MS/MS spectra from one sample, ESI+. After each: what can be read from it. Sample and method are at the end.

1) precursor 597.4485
311.1871 10 C20H25NO2+•
325.2043 23 C21H27NO2+•
341.1994 14
537.4247 16 C31H57N2O5+ loss of C2H4O2
551.4416 38 C32H59N2O5+ loss of CH2O2
552.4430 17
579.4360 40 C33H59N2O6+ loss of H2O
580.4436 32 C33H60N2O6+•
595.4304 30
597.4478 100 C33H61N2O7+ precursor
Identity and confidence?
Formula C33H60N2O7 ([M+H]+), rings plus double bonds: 5. No structure assigned. Retention time: 9.8 min.

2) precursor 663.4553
293.1259 5
383.1317 12
439.1985 39
440.2035 10
495.2628 100
496.2665 48
551.3266 73 C34H48O4P+
552.3293 23
607.3939 35
608.3921 8
Identity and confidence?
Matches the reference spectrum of Tris(2,4-di-tert-butylphenyl)phosphate. Formula C42H63O4P, ion [M+H]+, structure CC(C)(C)c1ccc(OP(=O)(Oc2ccc(C(C)(C)C)cc2C(C)(C)C)Oc2ccc(C(C)(C)C)cc2C(C)(C)C)c(C(C)(C)C)c1. Stereochemistry is not determined. Class: Organic acids and derivatives / Organic phosphoric acids and derivatives. Retention time: 11.0 min.

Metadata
Organism: Sarcophyton trocheliophorum
MS platform: maXis
Latitude and longitude as deposited: 7.08 N, 134.26 E
Method: C18 reverse phase, ESI positive, maXis
Setting: Turtle Cove
Material: soft coral crude extract
Extract: dichloromethane-methanol (1:1)
Dataset: Sarcophyton coral samples from Palau
MassIVE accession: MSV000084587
